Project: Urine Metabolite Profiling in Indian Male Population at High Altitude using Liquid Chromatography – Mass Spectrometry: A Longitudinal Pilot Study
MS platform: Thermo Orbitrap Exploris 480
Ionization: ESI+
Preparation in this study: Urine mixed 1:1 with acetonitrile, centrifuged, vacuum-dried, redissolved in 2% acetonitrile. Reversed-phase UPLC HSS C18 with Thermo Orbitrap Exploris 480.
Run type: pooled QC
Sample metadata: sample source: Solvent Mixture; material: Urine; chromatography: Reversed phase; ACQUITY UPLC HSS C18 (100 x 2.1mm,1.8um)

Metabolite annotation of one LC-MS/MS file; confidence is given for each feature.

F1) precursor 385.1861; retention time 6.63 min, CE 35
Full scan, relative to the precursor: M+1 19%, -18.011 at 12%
{107.0856, 0.104} C8H11+;
{133.1012, 1.000} C10H13+;
{137.0961, 0.581} C9H13O+;
{149.0959, 0.089} C10H13O+;
{149.1326, 0.147} C11H17+;
{165.1274, 0.114} C11H17O+;
{173.1326, 0.116} C13H17+;
{191.1432, 0.360} C13H19O+ (C6H10O7 lost);
{209.1156, 0.106};
{209.1535, 0.206} C13H21O2+ (C6H8O6 lost)
Annotation: Likely formula C19H28O8 ([M+H]+, ion C19H29O8+).
Possible structures for C19H28O8 [M+H]+ (probability): CC1=CC(=O)CC(C)(C)C1C=CC(C)OC1OC(C(=O)O)C(O)C(O)C1O (in silico) 13%; not listed 87%

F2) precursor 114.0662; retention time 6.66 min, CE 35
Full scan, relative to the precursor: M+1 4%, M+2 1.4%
{44.0495, 0.106} C2H6N+ (C2H2N2O lost);
{45.0528, 0.007};
{86.0713, 0.070} C3H8N3+ (CO lost);
{114.0662, 1.000} C4H8N3O+ precursor
Annotation: Likely formula C4H7N3O ([M+H]+, ion C4H8N3O+).
Possible structures for C4H7N3O [M+H]+ (probability): Creatinine, CN1CC(=O)NC1=N 34%; not listed 66%

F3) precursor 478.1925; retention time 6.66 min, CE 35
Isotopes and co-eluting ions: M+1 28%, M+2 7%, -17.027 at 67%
{149.0963, 0.141} C10H13O+;
{203.1068, 0.164} C13H15O2+;
{203.1431, 0.162} C14H19O+;
{207.1015, 0.614} C12H15O3+;
{211.0601, 0.254} C10H11O5+;
{221.1535, 0.242} C14H21O2+;
{231.1019, 0.259} C14H15O3+;
{249.1122, 1.000} C14H17O4+;
{250.1158, 0.191};
{267.1234, 0.435} C14H19O5+
Annotation: Likely formula C20H28O12 ([M+NH4]+, ion C20H32NO12+).

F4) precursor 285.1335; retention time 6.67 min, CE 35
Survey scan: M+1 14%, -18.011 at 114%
{60.0808, 0.098};
{85.0284, 1.000} C4H5O2+;
{97.1011, 0.115} C7H13+ (C7H8O6 lost);
{125.0963, 0.065} C8H13O+ (C6H8O5 lost);
{165.0547, 0.082} C9H9O3+ (C5H12O3 lost);
{167.0704, 0.135} C9H11O3+ (C5H10O3 lost);
{207.1018, 0.164} C12H15O3+ (C2H6O3 lost);
{221.1173, 0.067} C13H17O3+ (CH2O2 + H2O lost);
{226.1155, 0.127};
{227.1283, 0.193} C12H19O4+ (C2H2O2 lost)
Annotation: Likely formula C14H20O6 ([M+H]+, ion C14H21O6+).

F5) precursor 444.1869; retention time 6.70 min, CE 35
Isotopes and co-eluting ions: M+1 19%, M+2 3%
{85.0283, 0.044} C4H5O2+;
{127.0754, 0.035};
{137.0597, 0.486} C8H9O2+;
{141.0182, 0.129} C6H5O4+;
{159.0288, 0.035};
{189.0914, 0.038};
{215.1068, 0.077} C14H15O2+;
{233.1173, 1.000} C14H17O3+;
{234.1207, 0.130};
{251.1277, 0.084} C14H19O4+ (C6H11NO6 lost)
Annotation: Likely formula C20H26O10 ([M+NH4]+, ion C20H30NO10+). Likely class: Organooxygen compounds.
Possible structures for C20H26O10 [M+NH4]+ (probability): delta-CEHC glucuronide, Cc1cc(OC2OC(C(=O)O)C(O)C(O)C2O)cc2c1OC(C)(CCC(=O)O)CC2 13%; not listed 87%

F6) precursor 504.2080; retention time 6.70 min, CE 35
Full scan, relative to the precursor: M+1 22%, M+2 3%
{153.0547, 0.050} C8H9O3+;
{185.0810, 0.042} C9H13O4+;
{197.0808, 1.000} C10H13O4+;
{198.0842, 0.104};
{261.1123, 0.051} C15H17O4+;
{293.1384, 0.097} C16H21O5+
Annotation: Likely formula C22H30O12 ([M+NH4]+, ion C22H34NO12+).

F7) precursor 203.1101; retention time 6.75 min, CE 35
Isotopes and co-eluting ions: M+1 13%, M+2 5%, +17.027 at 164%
{55.0542, 0.396} C4H7+ (C6H12O2S lost);
{61.0106, 0.349} C2H5S+ (C8H14O2 lost);
{69.0335, 0.088} C4H5O+ (C6H14OS lost);
{69.0699, 0.070} C5H9+ (C5H10O2S lost);
{83.0855, 0.430} C6H11+ (C4H8O2S lost);
{97.1012, 1.000} C7H13+ (C3H6O2S lost);
{98.1046, 0.102};
{107.0855, 0.138} C8H11+ (C2H8O2S lost);
{125.0961, 0.469} C8H13O+ (C2H6OS lost);
{143.1069, 0.078} C8H15O2+ (C2H4S lost)
Annotation: The ion is C10H19O2S+.

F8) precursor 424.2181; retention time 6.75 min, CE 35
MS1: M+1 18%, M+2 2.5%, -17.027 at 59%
{99.0805, 0.071} C6H11O+;
{111.0440, 0.066} C6H7O2+;
{113.0961, 0.103} C7H13O+;
{135.1170, 0.094} C10H15+;
{141.0181, 0.086} C6H5O4+;
{149.1324, 1.000} C11H17+;
{150.1357, 0.113};
{167.1431, 0.181} C11H19O+;
{177.1275, 0.182} C12H17O+;
{195.1380, 0.265} C12H19O2+
Annotation: Likely formula C18H30O10 ([M+NH4]+, ion C18H34NO10+).

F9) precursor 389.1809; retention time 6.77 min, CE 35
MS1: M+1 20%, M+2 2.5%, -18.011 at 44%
{71.0856, 0.105} C5H11+;
{81.0698, 0.121} C6H9+;
{93.0699, 0.197} C7H9+;
{99.0804, 0.158} C6H11O+;
{107.0856, 0.140} C8H11+;
{135.1170, 0.124} C10H15+;
{149.1325, 1.000} C11H17+;
{150.1360, 0.109};
{167.1431, 0.154} C11H19O+;
{177.1271, 0.129} C12H17O+
Annotation: The ion is C18H29O9+.

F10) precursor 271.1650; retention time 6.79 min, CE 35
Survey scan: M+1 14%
{55.0542, 0.093} C4H7+;
{83.0603, 0.081} C4H7N2+ (C9H16O4 lost);
{84.0444, 0.230} C4H6NO+ (C9H17NO3 lost);
{97.1012, 0.211} C7H13+ (C6H10N2O4 lost);
{101.0709, 0.199} C4H9N2O+ (C9H14O3 lost);
{125.0960, 0.277} C8H13O+ (C5H10N2O3 lost);
{129.0658, 0.270} C5H9N2O2+ (C8H14O2 lost);
{130.0498, 1.000} C5H8NO3+ (C8H15NO lost);
{142.1226, 0.112} C8H16NO+ (C5H7NO3 lost);
{147.0764, 0.467} C5H11N2O3+ (C8H12O lost)
Annotation: Likely formula C13H22N2O4 ([M+H]+, ion C13H23N2O4+). Likely class: Carboxylic acids and derivatives.

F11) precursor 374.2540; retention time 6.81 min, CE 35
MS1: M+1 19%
{60.0807, 0.248} C3H10N+;
{69.0699, 0.082} C5H9+;
{85.0284, 0.257} C4H5O2+;
{135.1168, 0.548} C10H15+;
{144.1018, 0.096} C7H14NO2+;
{149.1322, 0.074} C11H17+;
{153.1275, 0.343} C10H17O+;
{171.1380, 0.280} C10H19O2+;
{297.1696, 0.253} C16H25O5+ (C3H11NO lost);
{374.2539, 1.000} C19H36NO6+ precursor
Annotation: [M+H]+ of CAR 12:1;O2, C19H35NO6 (rule-based lipid annotation). Only the carbons, unsaturation and extra oxygens of the chain are known.

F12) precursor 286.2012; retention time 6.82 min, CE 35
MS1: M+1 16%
{60.0807, 0.112} C3H10N+;
{85.0284, 1.000} C4H5O2+;
{86.0318, 0.035};
{97.1012, 0.051} C7H13+ (C8H15NO4 lost);
{227.1279, 0.146} C12H19O4+ (C3H9N lost);
{286.2013, 0.307} C15H28NO4+ precursor
Annotation: The ion is C15H28NO4+.

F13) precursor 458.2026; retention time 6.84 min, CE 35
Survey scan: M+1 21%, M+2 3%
{127.0755, 0.036};
{141.0183, 0.087} C6H5O4+;
{151.0754, 1.000} C9H11O2+;
{152.0788, 0.093};
{175.0755, 0.039};
{229.1225, 0.035};
{247.1330, 0.331} C15H19O3+;
{248.1365, 0.057};
{265.1437, 0.045} C15H21O4+ (C6H11NO6 lost)
Annotation: Likely formula C21H28O10 ([M+NH4]+, ion C21H32NO10+).
Possible structures for C21H28O10 [M+NH4]+ (probability): gamma-CEHC glucuronide, Cc1c(OC2OC(C(=O)O)C(O)C(O)C2O)cc2c(c1C)OC(C)(CCC(=O)O)CC2 45%; not listed 55%

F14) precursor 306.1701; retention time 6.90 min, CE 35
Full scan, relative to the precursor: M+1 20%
{60.0808, 0.032};
{85.0284, 1.000} C4H5O2+;
{145.0648, 0.154} C10H9O+ (C7H15NO3 lost);
{163.0753, 0.158} C10H11O2+ (C7H13NO2 lost);
{247.0966, 0.175} C14H15O4+ (C3H9N lost);
{306.1703, 0.074} C17H24NO4+ precursor
Annotation: The ion is C17H24NO4+.

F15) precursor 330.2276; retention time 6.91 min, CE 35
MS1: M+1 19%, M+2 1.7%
{60.0808, 0.206} C3H10N+;
{67.0542, 0.136} C5H7+;
{85.0284, 0.220} C4H5O2+;
{109.1011, 1.000} C8H13+;
{110.1045, 0.090};
{127.1117, 0.836} C8H15O+;
{128.1152, 0.079};
{145.0495, 0.061} C6H9O4+ (C11H23NO lost);
{271.1542, 0.079} C14H23O5+ (C3H9N lost);
{330.2275, 0.670} C17H32NO5+ precursor
Annotation: Likely formula C17H31NO5 ([M+H]+, ion C17H32NO5+).

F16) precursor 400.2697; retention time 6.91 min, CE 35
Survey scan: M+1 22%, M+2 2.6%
{60.0808, 0.242} C3H10N+;
{85.0284, 0.190} C4H5O2+;
{95.0855, 0.136} C7H11+;
{97.0648, 0.191} C6H9O+;
{121.1011, 0.199} C9H13+;
{161.1325, 0.903} C12H17+;
{162.1359, 0.118};
{179.1431, 0.146} C12H19O+;
{197.1537, 0.302} C12H21O2+;
{400.2694, 1.000} C21H38NO6+ precursor
Annotation: The ion is C21H38NO6+.

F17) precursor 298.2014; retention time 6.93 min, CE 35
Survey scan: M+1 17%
{60.0808, 0.065} C3H10N+;
{85.0284, 1.000} C4H5O2+;
{86.0318, 0.035};
{109.1011, 0.102} C8H13+ (C8H15NO4 lost);
{137.0961, 0.073} C9H13O+ (C7H15NO3 lost);
{144.1019, 0.031};
{157.0494, 0.081} C7H9O4+ (C9H19N lost);
{239.1277, 0.177} C13H19O4+ (C3H9N lost);
{298.2012, 0.142} C16H28NO4+ precursor
Annotation: Lipid: CAR 9:2 (C16H27NO4, [M+H]+).

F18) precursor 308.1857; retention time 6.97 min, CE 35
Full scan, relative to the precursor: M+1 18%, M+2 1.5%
{60.0807, 0.057} C3H10N+;
{81.0699, 0.050} C6H9+;
{85.0284, 1.000} C4H5O2+;
{93.0698, 0.043} C7H9+;
{105.0699, 0.045} C8H9+;
{121.1012, 0.080} C9H13+ (C8H13NO4 lost);
{131.0855, 0.042} C10H11+ (C7H15NO4 lost);
{149.0960, 0.046} C10H13O+ (C7H13NO3 lost);
{157.0495, 0.097} C7H9O4+ (C10H17N lost);
{251.1280, 0.054} C14H19O4+ (C3H7N lost)
Annotation: The ion is C17H26NO4+. Likely class: Fatty Acyls.

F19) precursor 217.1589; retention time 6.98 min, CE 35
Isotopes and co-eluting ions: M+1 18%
{55.0542, 0.031};
{83.0491, 1.000} C5H7O+ (C10H14 lost);
{84.0526, 0.045};
{119.0855, 0.046} C9H11+ (C6H10O lost);
{217.1589, 0.031} C15H21O+ precursor
Annotation: The ion is C15H21O+.

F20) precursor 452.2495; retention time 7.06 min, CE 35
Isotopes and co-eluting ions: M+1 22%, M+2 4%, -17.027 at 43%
{85.1012, 0.188} C6H13+;
{99.0805, 0.303} C6H11O+;
{113.0961, 0.472} C7H13O+;
{139.1118, 0.472} C9H15O+;
{141.0181, 0.202} C6H5O4+;
{163.1485, 0.133} C12H19+;
{187.1483, 0.188} C14H19+;
{205.1586, 0.385} C14H21O+;
{223.1694, 1.000} C14H23O2+;
{224.1727, 0.174}
Annotation: Likely formula C20H34O10 ([M+NH4]+, ion C20H38NO10+).

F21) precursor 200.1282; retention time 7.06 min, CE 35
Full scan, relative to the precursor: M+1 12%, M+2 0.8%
{55.0542, 0.331} C4H7+ (C6H11NO3 lost);
{69.0335, 0.064} C4H5O+ (C6H13NO2 lost);
{69.0699, 0.064} C5H9+ (C5H9NO3 lost);
{76.0393, 1.000} C2H6NO2+ (C8H12O lost);
{83.0855, 0.228} C6H11+ (C4H7NO3 lost);
{97.1012, 0.825} C7H13+ (C3H5NO3 lost);
{107.0855, 0.087} C8H11+ (C2H7NO3 lost);
{125.0961, 0.433} C8H13O+ (C2H5NO2 lost);
{154.1229, 0.067} C9H16NO+ (CH2O2 lost);
{200.1282, 0.324} C10H18NO3+ precursor
Annotation: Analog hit: 3-hydroxynonanoyl glycine | CCCCCCC(O)CC(=O)NCC(=O)O | [M+H-H2O]+ | delta -14.0157 | -CH2. Ion formula C10H18NO3+. The formula is firmer than the structure.

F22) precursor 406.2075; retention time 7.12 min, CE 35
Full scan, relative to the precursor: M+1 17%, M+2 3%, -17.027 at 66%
{93.0700, 0.099} C7H9+;
{111.0440, 0.321} C6H7O2+;
{133.1012, 0.082} C10H13+;
{135.1169, 0.342} C10H15+;
{149.1325, 0.141} C11H17+;
{159.1169, 0.100} C12H15+;
{167.1429, 0.188} C11H19O+;
{177.1275, 0.278} C12H17O+;
{195.1380, 1.000} C12H19O2+;
{196.1413, 0.141}
Annotation: Likely formula C18H28O9 ([M+NH4]+, ion C18H32NO9+).

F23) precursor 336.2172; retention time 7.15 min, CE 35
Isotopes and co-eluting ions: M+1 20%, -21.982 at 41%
{60.0808, 0.094} C3H10N+;
{85.0284, 1.000} C4H5O2+;
{86.0318, 0.041};
{105.0699, 0.038};
{133.1012, 0.096} C10H13+;
{147.1169, 0.178} C11H15+ (C8H15NO4 lost);
{157.0494, 0.068} C7H9O4+ (C12H21N lost);
{175.1118, 0.136} C12H15O+ (C7H15NO3 lost);
{277.1434, 0.108} C16H21O4+ (C3H9N lost);
{336.2171, 0.289} C19H30NO4+ precursor
Annotation: The ion is C19H30NO4+.

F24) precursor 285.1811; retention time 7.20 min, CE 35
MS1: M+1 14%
{69.0699, 0.165} C5H9+;
{84.0443, 0.121} C4H6NO+;
{85.0284, 0.088} C4H5O2+;
{101.0709, 0.102} C4H9N2O+ (C10H16O3 lost);
{129.0659, 0.262} C5H9N2O2+ (C9H16O2 lost);
{130.0498, 1.000} C5H8NO3+ (C9H17NO lost);
{139.1118, 0.217} C9H15O+ (C5H10N2O3 lost);
{147.0764, 0.509} C5H11N2O3+ (C9H14O lost);
{156.1382, 0.152} C9H18NO+ (C5H7NO3 lost);
{285.1815, 0.093} C14H25N2O4+ precursor
Annotation: The ion is C14H25N2O4+.

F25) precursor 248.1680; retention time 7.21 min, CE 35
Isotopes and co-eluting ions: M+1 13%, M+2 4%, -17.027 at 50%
{61.0106, 0.237} C2H5S+ (C10H21NO2 lost);
{69.0699, 0.181} C5H9+ (C7H17NO2S lost);
{81.0698, 0.100} C6H9+ (C6H17NO2S lost);
{97.0647, 0.143} C6H9O+ (C6H17NOS lost);
{135.1168, 0.680} C10H15+ (C2H11NO2S lost);
{136.1203, 0.090};
{153.1274, 1.000} C10H17O+ (C2H9NOS lost);
{154.1306, 0.094};
{171.1380, 0.202} C10H19O2+ (C2H7NS lost);
{231.1415, 0.495} C12H23O2S+ (NH3 lost)
Annotation: The ion is C12H26NO2S+.

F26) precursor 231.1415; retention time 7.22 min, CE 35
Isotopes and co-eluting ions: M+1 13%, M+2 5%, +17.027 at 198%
{61.0107, 0.654} C2H5S+ (C10H18O2 lost);
{69.0699, 0.859} C5H9+ (C7H14O2S lost);
{83.0855, 0.227} C6H11+ (C6H12O2S lost);
{93.0699, 0.231} C7H9+ (C5H14O2S lost);
{95.0856, 0.276} C7H11+ (C5H12O2S lost);
{97.0648, 0.438} C6H9O+ (C6H14OS lost);
{107.0856, 0.256} C8H11+ (C4H12O2S lost);
{111.1168, 0.259} C8H15+ (C4H8O2S lost);
{135.1168, 1.000} C10H15+ (C2H8O2S lost);
{153.1274, 0.574} C10H17O+ (C2H6OS lost)
Annotation: The ion is C12H23O2S+.

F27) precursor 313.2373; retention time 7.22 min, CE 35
{60.0808, 0.122};
{69.0699, 0.036};
{85.0284, 1.000} C4H5O2+;
{86.0317, 0.045};
{135.1169, 0.044} C10H15+ (C8H18O4 lost);
{153.1274, 0.126} C10H17O+ (C8H16O3 lost);
{255.1593, 0.161} C14H23O4+ (C4H10 lost)
Annotation: The ion is C18H33O4+.

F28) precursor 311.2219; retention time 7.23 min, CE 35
{60.0808, 0.061};
{67.0542, 0.033};
{81.0699, 0.050} C6H9+;
{85.0284, 1.000} C4H5O2+;
{86.0318, 0.037};
{123.1168, 0.054} C9H15+ (C9H16O4 lost);
{151.1117, 0.052} C10H15O+ (C8H16O3 lost);
{253.1436, 0.118} C14H21O4+ (C4H10 lost)
Annotation: The ion is C18H31O4+.

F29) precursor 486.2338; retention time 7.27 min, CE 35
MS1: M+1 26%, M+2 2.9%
{137.0597, 0.235} C8H9O2+;
{141.0182, 0.222} C6H5O4+;
{161.0598, 0.115} C10H9O2+;
{163.0756, 0.105} C10H11O2+;
{177.0910, 1.000} C11H13O2+;
{178.0943, 0.097};
{189.0909, 0.137} C12H13O2+;
{247.1688, 0.176} C16H23O2+;
{257.1536, 0.312} C17H21O2+;
{275.1644, 0.422} C17H23O3+
Annotation: Likely formula C23H32O10 ([M+NH4]+, ion C23H36NO10+).

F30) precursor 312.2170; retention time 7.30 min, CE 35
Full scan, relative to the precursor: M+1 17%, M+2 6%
{60.0808, 0.106} C3H10N+;
{85.0284, 1.000} C4H5O2+;
{153.1273, 0.091} C10H17O+ (C7H13NO3 lost);
{157.0495, 0.045} C7H9O4+ (C10H21N lost);
{255.1591, 0.236} C14H23O4+ (C3H7N lost)
Annotation: The ion is C17H30NO4+.
